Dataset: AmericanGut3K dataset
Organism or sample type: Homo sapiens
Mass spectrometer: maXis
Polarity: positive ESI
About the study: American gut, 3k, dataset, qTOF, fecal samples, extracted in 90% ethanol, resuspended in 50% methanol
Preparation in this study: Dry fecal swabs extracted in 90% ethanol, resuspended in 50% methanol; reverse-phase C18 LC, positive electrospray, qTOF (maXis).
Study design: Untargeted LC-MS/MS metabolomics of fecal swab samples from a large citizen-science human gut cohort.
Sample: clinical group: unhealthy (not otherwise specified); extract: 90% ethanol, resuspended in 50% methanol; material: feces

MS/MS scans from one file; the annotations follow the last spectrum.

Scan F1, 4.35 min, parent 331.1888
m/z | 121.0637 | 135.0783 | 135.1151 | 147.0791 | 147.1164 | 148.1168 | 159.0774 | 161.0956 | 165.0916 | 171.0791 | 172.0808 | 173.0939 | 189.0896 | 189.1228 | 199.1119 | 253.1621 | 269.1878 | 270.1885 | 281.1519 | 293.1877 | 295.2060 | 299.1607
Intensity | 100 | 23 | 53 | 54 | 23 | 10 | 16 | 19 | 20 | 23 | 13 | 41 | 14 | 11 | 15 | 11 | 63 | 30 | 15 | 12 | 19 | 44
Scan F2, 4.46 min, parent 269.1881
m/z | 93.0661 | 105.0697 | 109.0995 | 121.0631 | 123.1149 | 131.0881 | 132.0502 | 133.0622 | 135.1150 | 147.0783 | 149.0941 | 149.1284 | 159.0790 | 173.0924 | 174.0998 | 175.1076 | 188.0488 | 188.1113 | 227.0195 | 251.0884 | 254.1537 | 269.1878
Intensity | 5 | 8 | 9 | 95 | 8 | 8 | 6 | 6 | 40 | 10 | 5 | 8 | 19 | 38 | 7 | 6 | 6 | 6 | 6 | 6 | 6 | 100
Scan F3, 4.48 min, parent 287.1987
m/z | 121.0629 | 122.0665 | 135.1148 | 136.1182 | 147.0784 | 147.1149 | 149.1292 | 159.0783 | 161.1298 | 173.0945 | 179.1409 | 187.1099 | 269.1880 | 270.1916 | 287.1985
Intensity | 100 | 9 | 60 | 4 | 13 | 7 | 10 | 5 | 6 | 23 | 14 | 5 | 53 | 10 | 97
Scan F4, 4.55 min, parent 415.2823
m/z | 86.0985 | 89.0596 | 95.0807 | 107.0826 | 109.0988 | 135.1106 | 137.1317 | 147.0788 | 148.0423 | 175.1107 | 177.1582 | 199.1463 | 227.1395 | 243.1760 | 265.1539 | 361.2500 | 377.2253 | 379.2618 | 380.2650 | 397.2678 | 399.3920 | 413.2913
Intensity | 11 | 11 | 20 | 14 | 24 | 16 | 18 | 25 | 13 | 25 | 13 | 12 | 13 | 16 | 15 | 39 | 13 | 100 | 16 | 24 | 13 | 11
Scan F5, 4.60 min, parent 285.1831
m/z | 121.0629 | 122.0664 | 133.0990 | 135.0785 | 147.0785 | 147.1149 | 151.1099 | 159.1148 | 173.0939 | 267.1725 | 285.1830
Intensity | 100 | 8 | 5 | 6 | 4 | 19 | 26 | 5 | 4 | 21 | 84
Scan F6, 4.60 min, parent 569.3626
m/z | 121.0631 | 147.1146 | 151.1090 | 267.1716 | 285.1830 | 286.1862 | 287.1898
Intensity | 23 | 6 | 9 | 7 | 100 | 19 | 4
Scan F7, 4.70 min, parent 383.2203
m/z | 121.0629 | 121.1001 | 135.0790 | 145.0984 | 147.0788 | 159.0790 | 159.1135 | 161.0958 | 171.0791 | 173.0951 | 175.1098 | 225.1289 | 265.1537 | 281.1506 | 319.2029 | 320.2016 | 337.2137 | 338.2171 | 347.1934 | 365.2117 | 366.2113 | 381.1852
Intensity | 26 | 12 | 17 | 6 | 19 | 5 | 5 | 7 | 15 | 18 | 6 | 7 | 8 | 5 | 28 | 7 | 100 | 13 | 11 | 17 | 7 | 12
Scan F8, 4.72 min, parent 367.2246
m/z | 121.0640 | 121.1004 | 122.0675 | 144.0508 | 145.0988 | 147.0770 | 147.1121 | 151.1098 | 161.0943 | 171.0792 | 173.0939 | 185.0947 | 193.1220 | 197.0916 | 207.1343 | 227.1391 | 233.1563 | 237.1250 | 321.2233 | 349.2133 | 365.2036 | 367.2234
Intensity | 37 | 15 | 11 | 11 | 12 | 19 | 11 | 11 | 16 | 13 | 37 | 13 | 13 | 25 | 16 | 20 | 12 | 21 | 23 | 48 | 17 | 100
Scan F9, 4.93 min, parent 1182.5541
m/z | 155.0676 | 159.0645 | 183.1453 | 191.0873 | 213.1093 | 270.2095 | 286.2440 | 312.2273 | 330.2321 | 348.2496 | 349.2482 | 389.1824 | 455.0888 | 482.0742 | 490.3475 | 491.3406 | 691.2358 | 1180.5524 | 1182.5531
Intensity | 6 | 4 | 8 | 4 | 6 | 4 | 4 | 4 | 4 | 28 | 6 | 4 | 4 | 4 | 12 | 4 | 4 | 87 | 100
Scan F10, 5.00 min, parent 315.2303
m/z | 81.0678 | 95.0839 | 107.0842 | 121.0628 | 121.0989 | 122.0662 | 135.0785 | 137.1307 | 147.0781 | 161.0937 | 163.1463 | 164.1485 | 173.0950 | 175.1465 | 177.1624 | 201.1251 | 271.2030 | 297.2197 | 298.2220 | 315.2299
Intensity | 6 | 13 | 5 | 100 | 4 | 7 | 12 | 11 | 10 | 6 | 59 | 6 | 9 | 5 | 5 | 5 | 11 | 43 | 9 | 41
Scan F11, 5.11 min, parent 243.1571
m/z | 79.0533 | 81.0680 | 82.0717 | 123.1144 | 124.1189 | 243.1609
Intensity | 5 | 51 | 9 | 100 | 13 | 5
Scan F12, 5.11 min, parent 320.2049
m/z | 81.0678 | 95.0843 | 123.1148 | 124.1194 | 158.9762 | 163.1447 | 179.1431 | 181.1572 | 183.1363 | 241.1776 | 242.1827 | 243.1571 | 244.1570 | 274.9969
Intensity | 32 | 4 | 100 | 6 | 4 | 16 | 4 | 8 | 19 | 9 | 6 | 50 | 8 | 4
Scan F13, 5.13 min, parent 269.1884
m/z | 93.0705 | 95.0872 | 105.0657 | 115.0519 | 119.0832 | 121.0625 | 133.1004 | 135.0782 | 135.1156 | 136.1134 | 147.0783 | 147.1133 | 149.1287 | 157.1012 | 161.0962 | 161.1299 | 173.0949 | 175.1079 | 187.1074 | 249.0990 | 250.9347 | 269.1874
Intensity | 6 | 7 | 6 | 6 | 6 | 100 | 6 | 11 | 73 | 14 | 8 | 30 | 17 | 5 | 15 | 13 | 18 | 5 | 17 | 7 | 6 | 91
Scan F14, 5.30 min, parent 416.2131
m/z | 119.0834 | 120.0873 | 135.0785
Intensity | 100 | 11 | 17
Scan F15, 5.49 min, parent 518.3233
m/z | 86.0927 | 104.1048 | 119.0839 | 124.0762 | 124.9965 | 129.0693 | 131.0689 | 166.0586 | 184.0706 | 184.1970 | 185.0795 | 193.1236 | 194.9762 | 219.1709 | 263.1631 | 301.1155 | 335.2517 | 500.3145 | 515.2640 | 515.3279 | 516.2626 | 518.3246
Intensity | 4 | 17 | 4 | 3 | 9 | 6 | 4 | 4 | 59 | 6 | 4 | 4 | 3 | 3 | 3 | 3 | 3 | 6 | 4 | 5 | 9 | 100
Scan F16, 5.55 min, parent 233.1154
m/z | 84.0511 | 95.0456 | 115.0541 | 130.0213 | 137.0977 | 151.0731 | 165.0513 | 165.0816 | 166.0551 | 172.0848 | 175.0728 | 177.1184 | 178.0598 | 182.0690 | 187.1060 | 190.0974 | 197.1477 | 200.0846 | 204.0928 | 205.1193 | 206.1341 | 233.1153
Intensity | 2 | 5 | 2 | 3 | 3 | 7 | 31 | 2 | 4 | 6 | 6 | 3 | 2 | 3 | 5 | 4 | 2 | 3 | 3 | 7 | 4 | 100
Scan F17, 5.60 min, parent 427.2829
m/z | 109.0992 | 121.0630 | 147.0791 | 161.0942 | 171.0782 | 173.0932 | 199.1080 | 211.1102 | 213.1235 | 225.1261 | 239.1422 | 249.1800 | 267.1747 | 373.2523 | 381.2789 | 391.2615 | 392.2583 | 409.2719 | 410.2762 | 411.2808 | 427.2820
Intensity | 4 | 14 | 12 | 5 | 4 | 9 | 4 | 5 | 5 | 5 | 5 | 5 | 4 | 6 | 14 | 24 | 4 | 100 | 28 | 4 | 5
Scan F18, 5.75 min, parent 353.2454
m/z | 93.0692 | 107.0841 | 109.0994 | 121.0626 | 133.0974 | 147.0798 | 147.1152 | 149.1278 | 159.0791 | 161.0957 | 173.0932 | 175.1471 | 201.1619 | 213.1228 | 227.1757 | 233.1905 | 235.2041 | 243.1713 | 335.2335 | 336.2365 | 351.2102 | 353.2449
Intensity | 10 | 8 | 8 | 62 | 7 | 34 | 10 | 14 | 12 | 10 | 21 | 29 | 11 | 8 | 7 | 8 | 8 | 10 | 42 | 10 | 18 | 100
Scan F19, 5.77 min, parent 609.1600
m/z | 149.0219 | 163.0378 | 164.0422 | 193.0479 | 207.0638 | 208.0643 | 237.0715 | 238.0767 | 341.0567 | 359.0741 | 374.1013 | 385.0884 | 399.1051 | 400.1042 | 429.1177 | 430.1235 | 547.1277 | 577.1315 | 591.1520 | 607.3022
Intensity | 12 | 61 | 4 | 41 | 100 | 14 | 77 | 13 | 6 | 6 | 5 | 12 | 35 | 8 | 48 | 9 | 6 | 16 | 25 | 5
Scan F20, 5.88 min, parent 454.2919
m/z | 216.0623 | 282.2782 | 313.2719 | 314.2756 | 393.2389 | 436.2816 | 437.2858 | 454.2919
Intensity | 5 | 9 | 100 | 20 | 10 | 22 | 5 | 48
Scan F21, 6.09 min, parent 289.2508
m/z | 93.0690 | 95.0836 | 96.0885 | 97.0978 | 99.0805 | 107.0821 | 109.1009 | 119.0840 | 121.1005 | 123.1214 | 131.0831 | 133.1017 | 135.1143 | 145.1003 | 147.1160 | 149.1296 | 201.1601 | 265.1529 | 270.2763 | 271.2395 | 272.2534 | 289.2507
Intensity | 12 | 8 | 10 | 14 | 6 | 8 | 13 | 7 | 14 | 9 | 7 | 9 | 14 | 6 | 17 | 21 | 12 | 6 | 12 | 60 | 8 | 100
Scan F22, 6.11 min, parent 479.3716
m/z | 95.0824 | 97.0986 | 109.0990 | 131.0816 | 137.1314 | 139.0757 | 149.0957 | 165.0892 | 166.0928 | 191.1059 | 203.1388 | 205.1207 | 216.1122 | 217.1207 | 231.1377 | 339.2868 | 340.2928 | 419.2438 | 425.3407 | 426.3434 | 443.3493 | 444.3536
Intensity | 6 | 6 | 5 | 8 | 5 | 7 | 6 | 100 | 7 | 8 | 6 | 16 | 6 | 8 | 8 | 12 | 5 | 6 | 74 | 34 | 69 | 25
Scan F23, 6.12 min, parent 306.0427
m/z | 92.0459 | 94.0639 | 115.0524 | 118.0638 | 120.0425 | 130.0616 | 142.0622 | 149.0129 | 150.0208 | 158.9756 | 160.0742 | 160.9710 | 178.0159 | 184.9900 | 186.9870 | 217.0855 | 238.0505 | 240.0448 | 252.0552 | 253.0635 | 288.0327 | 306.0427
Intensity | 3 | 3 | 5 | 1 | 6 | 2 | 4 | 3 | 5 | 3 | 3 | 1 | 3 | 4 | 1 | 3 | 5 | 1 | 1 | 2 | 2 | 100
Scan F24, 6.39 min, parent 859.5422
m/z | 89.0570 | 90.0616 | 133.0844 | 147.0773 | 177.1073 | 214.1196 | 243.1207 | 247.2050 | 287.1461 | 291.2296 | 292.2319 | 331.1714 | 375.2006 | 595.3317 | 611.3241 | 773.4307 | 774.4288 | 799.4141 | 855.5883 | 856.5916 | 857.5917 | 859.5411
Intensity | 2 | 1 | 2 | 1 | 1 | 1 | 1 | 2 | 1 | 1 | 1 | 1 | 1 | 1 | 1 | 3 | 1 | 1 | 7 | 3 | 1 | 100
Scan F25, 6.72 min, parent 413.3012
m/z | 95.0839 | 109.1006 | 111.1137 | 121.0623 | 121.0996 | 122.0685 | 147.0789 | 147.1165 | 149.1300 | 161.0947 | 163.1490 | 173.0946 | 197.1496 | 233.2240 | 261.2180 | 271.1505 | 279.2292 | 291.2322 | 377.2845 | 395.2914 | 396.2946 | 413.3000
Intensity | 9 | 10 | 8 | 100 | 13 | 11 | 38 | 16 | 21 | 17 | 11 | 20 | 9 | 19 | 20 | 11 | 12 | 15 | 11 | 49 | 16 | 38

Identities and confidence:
F1 (331.1888): C20H27O4+; most likely C20H26O4 as [M+H]+. No structure assigned. Confidence 0.91.
Annotated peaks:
  121.0637: C8H9O+
  135.0783: C9H11O+ (C11H16O3 lost)
  135.1151: C10H15+ (C10H12O4 lost)
  147.0791: C10H11O+ (C10H16O3 lost)
  147.1164: C11H15+ (C9H12O4 lost)
  159.0774: C11H11O+ (C9H16O3 lost)
  171.0791: C12H11O+ (C8H16O3 lost)
  173.0939: C12H13O+ (C8H14O3 lost)
  189.0896: C12H13O2+ (C8H14O2 lost)
  269.1878: C19H25O+ (CH2O3 lost)
  281.1519: C19H21O2+ (CH6O2 lost)
  299.1607: C19H23O3+ (CH4O lost)
Possible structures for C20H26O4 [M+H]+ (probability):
  CC12C=CC(=O)C=C1CCC1C2C(O)CC2(C)C(C(=O)O)CCC12, p=0.09
  CC12C=CC(=O)C=C1CCC1C2CCC2(C)C(OC(=O)O)CCC12 (in silico), p=0.07
  CC12C=CC(=O)C=C1CCC1C2CCC2(C)C(C(=O)OO)CCC12, p=0.04
  COc1ccc2c(c1)CCC1C2CCC2(C)C(OC(=O)O)CCC12 (in silico), p=0.03
  none of these, p=0.77
F2 (269.1881): The ion is C19H25O+. Likely class: Steroids and steroid derivatives. Confidence 0.99.
Annotated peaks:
  105.0697: C8H9+ (C11H16O lost)
  109.0995: C8H13+ (C11H12O lost)
  121.0631: C8H9O+ (C11H16 lost)
  123.1149: C9H15+ (C10H10O lost)
  133.0622: C9H9O+ (C10H16 lost)
  135.1150: C10H15+ (C9H10O lost)
  147.0783: C10H11O+ (C9H14 lost)
  149.0941: C10H13O+ (C9H12 lost)
  159.0790: C11H11O+ (C8H14 lost)
  269.1878: C19H25O+ precursor
Possible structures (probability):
  Boldenone, CC12C=CC(=O)C=C1CCC1C2CCC2(C)C(O)CCC12 as [M+H-H2O]+, p=0.26
  COc1ccc2c(c1)CCC1C2CCC2(C)C(O)CCC12 as [M+H-H2O]+, p=0.04
  COc1ccc2c(c1)CCC1C2CCC2(C)C=CCC12 as [M+H]+, p=0.03
  none of these, p=0.67
F3 (287.1987): The ion is C19H27O2+.
Annotated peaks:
  121.0629: C8H9O+ (C11H18O lost)
  135.1148: C10H15+ (C9H12O2 lost)
  147.0784: C10H11O+ (C9H16O lost)
  147.1149: C11H15+ (C8H12O2 lost)
  159.0783: C11H11O+ (C8H16O lost)
  161.1298: C12H17+ (C7H10O2 lost)
  173.0945: C12H13O+ (C7H14O lost)
  179.1409: C12H19O+ (C7H8O lost)
  187.1099: C13H15O+ (C6H12O lost)
  269.1880: C19H25O+ (H2O lost)
  287.1985: C19H27O2+ precursor
F4 (415.2823): The ion is C26H39O4+.
Annotated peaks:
  109.0988: C8H13+
  137.1317: C10H17+
  147.0788: C10H11O+
  175.1107: C12H15O+
  199.1463: C15H19+
  227.1395: C16H19O+ (C10H20O3 lost)
  361.2500: C26H33O+ (3 H2O lost)
  379.2618: C26H35O2+ (2 H2O lost)
  397.2678: C26H37O3+ (H2O lost)
F5 (285.1831): Putatively Androsta-1,4-Dien-3,17-Dione (C19H24O2, [M+H]+): CC12C=CC(=O)C=C1CCC1C2CCC2(C)C(=O)CCC12. Compound class: Lipids and lipid-like molecules / Steroids and steroid derivatives.
Annotated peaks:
  121.0629: C8H9O+ (C11H16O lost)
  133.0990: C10H13+ (C9H12O2 lost)
  135.0785: C9H11O+ (C10H14O lost)
  147.0785: C10H11O+ (C9H14O lost)
  147.1149: C11H15+ (C8H10O2 lost)
  151.1099: C10H15O+ (C9H10O lost)
  159.1148: C12H15+ (C7H10O2 lost)
  173.0939: C12H13O+ (C7H12O lost)
  267.1725: C19H23O+ (H2O lost)
  285.1830: C19H25O2+ precursor
F6 (569.3626): The ion is C38H49O4+. Likely class: Steroids and steroid derivatives. Confidence 0.97.
Annotated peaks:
  121.0631: C8H9O+
  147.1146: C11H15+
  151.1090: C10H15O+
  267.1716: C19H23O+
  285.1830: C19H25O2+
F7 (383.2203): The ion is C24H31O4+. Confidence 0.98.
Annotated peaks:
  121.0629: C8H9O+
  121.1001: C9H13+
  135.0790: C9H11O+
  145.0984: C11H13+
  147.0788: C10H11O+
  159.0790: C11H11O+
  171.0791: C12H11O+
  173.0951: C12H13O+
  175.1098: C12H15O+
  265.1537: C19H21O+ (C5H10O3 lost)
  281.1506: C19H21O2+ (C5H10O2 lost)
  319.2029: C23H27O+ (CH2O2 + H2O lost)
  337.2137: C23H29O2+ (CH2O2 lost)
Possible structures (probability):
  CC(C=CC(=O)O)C1CCC2C3C(O)CC4=CC(=O)C=CC4(C)C3CC(O)C12C as [M+H-H2O]+, p=0.10
  CC(C=CC(=O)O)C1CCC2C3CCC4=CC(=O)C=CC4(C)C3CC(=O)C12C as [M+H]+ (in silico), p=0.09
  none of these, p=0.81
F8 (367.2246): The ion is C24H31O3+. Likely class: Steroids and steroid derivatives.
Annotated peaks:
  121.0640: C8H9O+
  121.1004: C9H13+
  145.0988: C11H13+
  151.1098: C10H15O+
  161.0943: C11H13O+
  171.0792: C12H11O+ (C12H20O2 lost)
  173.0939: C12H13O+ (C12H18O2 lost)
  185.0947: C13H13O+ (C11H18O2 lost)
  207.1343: C13H19O2+ (C11H12O lost)
  227.1391: C16H19O+ (C8H12O2 lost)
  237.1250: C17H17O+ (C7H14O2 lost)
  349.2133: C24H29O2+ (H2O lost)
  367.2234: C24H31O3+ precursor
F9 (1182.5541): Not annotated.
F10 (315.2303): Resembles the [M+H]+ spectrum of Methandrostenolone (CC12C=CC(=O)C=C1CCC1C2CCC2(C)C1CCC2(C)O, m/z 301.2162); the precursor differs by +CH2. Ion C21H31O2+, neutral C21H30O2. Probably one more CH2 (methylated form or homolog); the site is not known. Treat the relationship as a lead only.
Annotated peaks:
  81.0678: C6H9+
  95.0839: C7H11+
  107.0842: C8H11+
  121.0628: C8H9O+ (C13H22O lost)
  121.0989: C9H13+ (C12H18O2 lost)
  135.0785: C9H11O+ (C12H20O lost)
  137.1307: C10H17+ (C11H14O2 lost)
  147.0781: C10H11O+ (C11H20O lost)
  161.0937: C11H13O+ (C10H18O lost)
  163.1463: C12H19+ (C9H12O2 lost)
  173.0950: C12H13O+ (C9H18O lost)
  175.1465: C13H19+ (C8H12O2 lost)
  177.1624: C13H21+ (C8H10O2 lost)
  201.1251: C14H17O+ (C7H14O lost)
  297.2197: C21H29O+ (H2O lost)
  315.2299: C21H31O2+ precursor
F11 (243.1571): C13H23O4+; most likely C13H22O4 as [M+H]+. No structure assigned.
Annotated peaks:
  79.0533: C6H7+ (C7H16O4 lost)
  81.0680: C6H9+ (C7H14O4 lost)
  123.1144: C9H15+ (C4H8O4 lost)
F12 (320.2049): C15H30NO6+; most likely C15H26O6 as [M+NH4]+. No structure assigned. Confidence 0.96.
Annotated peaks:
  81.0678: C6H9+
  95.0843: C7H11+
  123.1148: C9H15+ (C6H15NO6 lost)
  181.1572: C12H21O+ (C3H9NO5 lost)
  183.1363: C11H19O2+ (C4H11NO4 lost)
  241.1776: C14H25O3+ (CH5NO3 lost)
  243.1571: C13H23O4+ (C2H7NO2 lost)
F13 (269.1884): The ion is C19H25O+. Likely class: Steroids and steroid derivatives.
Annotated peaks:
  115.0519: C9H7+ (C10H18O lost)
  119.0832: C9H11+ (C10H14O lost)
  121.0625: C8H9O+ (C11H16 lost)
  133.1004: C10H13+ (C9H12O lost)
  135.0782: C9H11O+ (C10H14 lost)
  135.1156: C10H15+ (C9H10O lost)
  147.0783: C10H11O+ (C9H14 lost)
  161.1299: C12H17+ (C7H8O lost)
  173.0949: C12H13O+ (C7H12 lost)
  269.1874: C19H25O+ precursor
Possible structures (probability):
  CC12CCC=C1C1CCC3=CC(=O)C=CC3(C)C1CC2 as [M+H]+ (in silico), p=0.09
  Boldenone, CC12C=CC(=O)C=C1CCC1C2CCC2(C)C(O)CCC12 as [M+H-H2O]+, p=0.09
  CC12C=CC(=O)C=C1CCC1C2CCC23CC2CCC13 as [M+H]+ (in silico), p=0.03
  none of these, p=0.79
F14 (416.2131): No annotation.
F15 (518.3233): Lipid: LPC 18:3 (C26H48NO7P, [M+H]+).
Annotated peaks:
  104.1048: C5H14NO+
  119.0839: C9H11+
  129.0693: C10H9+
  131.0689: C6H11O3+
  184.0706: C5H15NO4P+
  185.0795: C9H13O4+
  219.1709: C15H23O+
  301.1155: C14H22O5P+
  335.2517: C21H35O3+ (C5H14NO4P lost)
F16 (233.1154): The ion is C14H17O3+.
Annotated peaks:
  115.0541: C9H7+ (C5H10O3 lost)
  151.0731: C9H11O2+ (C5H6O lost)
  165.0513: C9H9O3+ (C5H8 lost)
  175.0728: C11H11O2+ (C3H6O lost)
  205.1193: C13H17O2+ (CO lost)
  233.1153: C14H17O3+ precursor
F17 (427.2829): The ion is C27H39O4+. Likely class: Steroids and steroid derivatives.
Annotated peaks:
  109.0992: C8H13+
  121.0630: C8H9O+
  147.0791: C10H11O+
  161.0942: C11H13O+
  171.0782: C12H11O+
  173.0932: C12H13O+
  199.1080: C14H15O+
  211.1102: C15H15O+
  213.1235: C15H17O+
  225.1261: C16H17O+
  239.1422: C17H19O+ (C10H20O3 lost)
  249.1800: C16H25O2+ (C11H14O2 lost)
  391.2615: C27H35O2+ (2 H2O lost)
  409.2719: C27H37O3+ (H2O lost)
  427.2820: C27H39O4+ precursor
F18 (353.2454): Ion formula probably C24H33O2+. Likely class: Steroids and steroid derivatives. Confidence 0.77.
Annotated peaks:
  93.0692: C7H9+
  107.0841: C8H11+
  109.0994: C8H13+
  121.0626: C8H9O+
  147.0798: C10H11O+
  147.1152: C11H15+
  159.0791: C11H11O+ (C13H22O lost)
  173.0932: C12H13O+ (C12H20O lost)
  175.1471: C13H19+ (C11H14O2 lost)
  201.1619: C15H21+ (C9H12O2 lost)
  227.1757: C17H23+ (C7H10O2 lost)
  235.2041: C16H27O+ (C8H6O lost)
  243.1713: C17H23O+ (C7H10O lost)
  335.2335: C24H31O+ (H2O lost)
  353.2449: C24H33O2+ precursor
F19 (609.1600): C31H29O13+; most likely C31H28O13 as [M+H]+. No structure assigned.
Annotated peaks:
  149.0219: C8H5O3+
  163.0378: C9H7O3+
  193.0479: C10H9O4+
  207.0638: C11H11O4+
  237.0715: C12H13O5+
  359.0741: C18H15O8+
  385.0884: C20H17O8+
  399.1051: C21H19O8+
  577.1315: C30H25O12+ (CH4O lost)
F20 (454.2919): [M+H]+ of LPE 16:0, C21H44NO7P; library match, given at the level the spectrum supports. Compound class: lysophosphatidylethanolamine.
Annotated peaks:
  313.2719: C19H37O3+ (C2H8NO4P lost)
  454.2919: C21H45NO7P+ precursor
F21 (289.2508): The ion is C20H33O+.
Annotated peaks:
  93.0690: C7H9+ (C13H24O lost)
  95.0836: C7H11+ (C13H22O lost)
  99.0805: C6H11O+ (C14H22 lost)
  109.1009: C8H13+ (C12H20O lost)
  119.0840: C9H11+ (C11H22O lost)
  121.1005: C9H13+ (C11H20O lost)
  131.0831: C10H11+ (C10H22O lost)
  135.1143: C10H15+ (C10H18O lost)
  145.1003: C11H13+ (C9H20O lost)
  147.1160: C11H15+ (C9H18O lost)
  149.1296: C11H17+ (C9H16O lost)
  201.1601: C15H21+ (C5H12O lost)
  271.2395: C20H31+ (H2O lost)
  289.2507: C20H33O+ precursor
F22 (479.3716): C29H51O5+; most likely C29H50O5 as [M+H]+. No structure assigned. Likely class: Prenol lipids. Confidence 0.96.
Annotated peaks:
  109.0990: C8H13+
  137.1314: C10H17+
  165.0892: C10H13O2+
  191.1059: C12H15O2+
  205.1207: C13H17O2+
  217.1207: C14H17O2+
  339.2868: C21H39O3+ (C8H12O2 lost)
  443.3493: C29H47O3+ (2 H2O lost)
Possible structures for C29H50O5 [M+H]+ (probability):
  Cc1c(C)c2c(c(C)c1O)CCC(C)(CCCC(C)CCCC(C)(O)CCC(O)C(C)(C)O)O2, p=0.29
  Cc1c(C)c2c(c(C)c1O)CCC(C)(CCCC(CO)CCCC(CO)CCCC(C)CO)O2, p=0.07
  CCC(O)C(O)CCC(C)(O)CCCC(C)CCCC1(C)CCc2c(C)c(O)c(C)c(C)c2O1, p=0.06
  none of these, p=0.58
F23 (306.0427): C16H14Cl2NO+; most likely C16H13Cl2NO as [M+H]+. No structure assigned.
Annotated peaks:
  94.0639: C6H8N+
  115.0524: C9H7+ (C7H7Cl2NO lost)
  118.0638: C8H8N+ (C8H6Cl2O lost)
  120.0425: C7H6NO+ (C9H8Cl2 lost)
  142.0622: C10H8N+ (C6H6Cl2O lost)
  149.0129: C9H6Cl+ (C7H8ClNO lost)
  158.9756: C7H5Cl2+ (C9H9NO lost)
  160.0742: C10H10NO+ (C6H4Cl2 lost)
  184.9900: C9H7Cl2+ (C7H7NO lost)
  252.0552: C16H11ClN+ (H3ClO lost)
  288.0327: C16H12Cl2N+ (H2O lost)
  306.0427: C16H14Cl2NO+ precursor
F24 (859.5422): Unknown.
F25 (413.3012): The ion is C27H41O3+. Likely class: Steroids and steroid derivatives. Confidence 1.00.
Annotated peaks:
  95.0839: C7H11+
  109.1006: C8H13+
  121.0623: C8H9O+
  121.0996: C9H13+
  147.0789: C10H11O+
  149.1300: C11H17+
  161.0947: C11H13O+
  173.0946: C12H13O+
  197.1496: C12H21O2+
  233.2240: C17H29+ (C10H12O3 lost)
  261.2180: C18H29O+ (C9H12O2 lost)
  279.2292: C18H31O2+ (C9H10O lost)
  395.2914: C27H39O2+ (H2O lost)
  413.3000: C27H41O3+ precursor
